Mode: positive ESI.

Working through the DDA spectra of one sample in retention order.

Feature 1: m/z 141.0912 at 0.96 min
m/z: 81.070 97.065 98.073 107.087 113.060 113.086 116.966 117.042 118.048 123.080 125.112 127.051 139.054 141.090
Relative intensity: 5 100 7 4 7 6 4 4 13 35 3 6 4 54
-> The ion is C8H13O2+. Estimated probability 0.99.
Peak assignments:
  81.070: C6H9+ (C2H4O2 lost)
  97.065: C6H9O+ (C2H4O lost)
  113.060: C6H9O2+ (C2H4 lost)
  123.080: C8H11O+ (H2O lost)
  141.090: C8H13O2+ precursor

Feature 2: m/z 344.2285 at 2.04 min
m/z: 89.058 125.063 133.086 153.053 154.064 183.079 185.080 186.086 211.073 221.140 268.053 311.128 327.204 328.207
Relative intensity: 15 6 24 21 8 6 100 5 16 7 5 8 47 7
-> Best structure, with high confidence: heptaethylene glycol, OCCOCCOCCOCCOCCOCCOCCO (C14H30O8, [M+NH4]+). Estimated probability 0.93.
Peak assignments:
  133.086: C6H13O3+ (*CCOCCOCCO)
  185.080: C9H13O4+
Chance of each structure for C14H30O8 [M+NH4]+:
  heptaethylene glycol, OCCOCCOCCOCCOCCOCCOCCO: 0.93
  not listed: 0.07

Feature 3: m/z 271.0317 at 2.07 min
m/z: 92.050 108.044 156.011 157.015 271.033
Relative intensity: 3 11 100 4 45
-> [M+H]+, C9H10N4O2S2, Cc1nnc(NS(=O)(=O)c2ccc(N)cc2)s1, sulfamethizole [level 2]. Compound class: Benzenoids > Benzene and substituted derivatives.
Peak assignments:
  92.050: C6H6N+ (*c1ccc(N)cc1)
  108.044: C6H6NO+
  156.011: C6H6NO2S+ (*S(=O)(=O)c1ccc(N)cc1)
  271.033: C9H11N4O2S2+ precursor

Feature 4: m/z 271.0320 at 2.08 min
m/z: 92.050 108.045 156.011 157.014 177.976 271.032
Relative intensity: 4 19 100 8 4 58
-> Level 3: C9H10N4O2S2 | [M+H]+ | sulfamethizole or isomer | Cc1nnc(NS(=O)(=O)c2ccc(N)cc2)s1. Belongs to Benzenoids / Benzene and substituted derivatives.
Peak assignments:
  92.050: C6H6N+
  108.045: C6H6NO+
  156.011: C6H6NO2S+
  271.032: C9H11N4O2S2+ precursor

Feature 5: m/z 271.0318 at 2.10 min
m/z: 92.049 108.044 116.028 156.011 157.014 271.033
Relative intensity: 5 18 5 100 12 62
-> [M+H]+ of sulfamethizole (C9H10N4O2S2); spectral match. Cc1nnc(NS(=O)(=O)c2ccc(N)cc2)s1. Compound class: Benzenoids / Benzene and substituted derivatives.
Peak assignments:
  92.049: C6H6N+ (*c1ccc(N)cc1)
  108.044: C6H6NO+
  116.028: C3H6N3S+
  156.011: C6H6NO2S+ (*S(=O)(=O)c1ccc(N)cc1)
  271.033: C9H11N4O2S2+ precursor

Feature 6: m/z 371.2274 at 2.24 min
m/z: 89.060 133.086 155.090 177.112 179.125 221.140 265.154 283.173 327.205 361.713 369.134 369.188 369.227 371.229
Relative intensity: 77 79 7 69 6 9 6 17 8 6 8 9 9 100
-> The ion is C16H35O9+. Estimated probability 0.99.
Peak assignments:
  89.060: C4H9O2+
  133.086: C6H13O3+
  177.112: C8H17O4+
  371.229: C16H35O9+ precursor

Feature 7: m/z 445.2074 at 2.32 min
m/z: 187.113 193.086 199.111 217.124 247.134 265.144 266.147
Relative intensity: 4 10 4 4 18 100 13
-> [M+H]+ of C21H32O10; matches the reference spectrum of CC(C=CC1(O)C2(C)COC1(C)CC(OC1OC(CO)C(O)C(O)C1O)C2)=CC(=O)O. Regioisomers cannot be ruled out by MS2. (Lipids and lipid-like molecules / Prenol lipids).
Peak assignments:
  193.086: C11H13O3+
  199.111: C14H15O+
  265.144: C15H21O4+

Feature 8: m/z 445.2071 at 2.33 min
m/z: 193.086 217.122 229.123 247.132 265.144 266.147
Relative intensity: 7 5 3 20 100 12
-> Level 2: C21H32O10 | [M+H]+ | CC(C=CC1(O)C2(C)COC1(C)CC(OC1OC(CO)C(O)C(O)C1O)C2)=CC(=O)O Isomers are not excluded. Belongs to Prenol lipids.
Peak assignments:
  193.086: C11H13O3+
  217.122: C14H17O2+
  229.123: C15H17O2+
  247.132: C15H19O3+
  265.144: C15H21O4+

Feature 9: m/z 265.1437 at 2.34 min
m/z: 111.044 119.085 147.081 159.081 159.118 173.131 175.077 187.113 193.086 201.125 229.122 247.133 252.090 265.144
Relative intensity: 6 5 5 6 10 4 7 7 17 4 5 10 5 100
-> The ion is C15H21O4+. Estimated probability 1.00.
Peak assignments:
  111.044: C6H7O2+
  119.085: C9H11+
  147.081: C10H11O+
  193.086: C11H13O3+ (C4H8O lost)
  229.122: C15H17O2+ (2 H2O lost)
  247.133: C15H19O3+ (H2O lost)
  265.144: C15H21O4+ precursor

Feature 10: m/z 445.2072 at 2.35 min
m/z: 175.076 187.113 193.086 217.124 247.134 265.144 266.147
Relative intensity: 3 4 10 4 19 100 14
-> Level 2: C21H32O10 | [M+H]+ | C1(O)(C=CC(C)=CC(=O)O)C2(C)COC1(C)CC(OC1OC(CO)C(O)C(O)C1O)C2 Stereochemistry is not determined. Belongs to Lipids and lipid-like molecules / Prenol lipids.
Peak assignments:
  193.086: C11H13O3+
  247.134: C15H19O3+
  265.144: C15H21O4+

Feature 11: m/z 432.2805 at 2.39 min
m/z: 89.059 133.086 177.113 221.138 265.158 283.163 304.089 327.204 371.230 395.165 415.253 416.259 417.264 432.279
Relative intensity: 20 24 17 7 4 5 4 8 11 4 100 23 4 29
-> The ion is C18H42NO10+. Another ion of the same compound would help confirm this. Estimated probability 0.92.
Peak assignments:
  89.059: C4H9O2+
  133.086: C6H13O3+
  221.138: C10H21O5+
  415.253: C18H39O10+ (NH3 lost)
  432.279: C18H42NO10+ precursor

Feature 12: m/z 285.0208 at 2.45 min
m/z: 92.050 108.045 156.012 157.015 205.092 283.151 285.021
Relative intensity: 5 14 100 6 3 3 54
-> Best structure, with high confidence: Sulfachloropyridazine, Nc1ccc(S(=O)(=O)Nc2ccc(Cl)nn2)cc1 (C10H9ClN4O2S, [M+H]+). Class: Benzene and substituted derivatives. Estimated probability 0.90.
Peak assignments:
  92.050: C6H6N+ (*c1ccc(N)cc1)
  156.012: C6H6NO2S+ (*S(=O)(=O)c1ccc(N)cc1)
  285.021: C10H10ClN4O2S+ precursor
Chance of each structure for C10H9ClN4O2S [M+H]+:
  Sulfachloropyridazine, Nc1ccc(S(=O)(=O)Nc2ccc(Cl)nn2)cc1: 0.90
  Sulfaclozine, Nc1ccc(S(=O)(=O)Nc2cncc(Cl)n2)cc1: 0.04
  not listed: 0.06
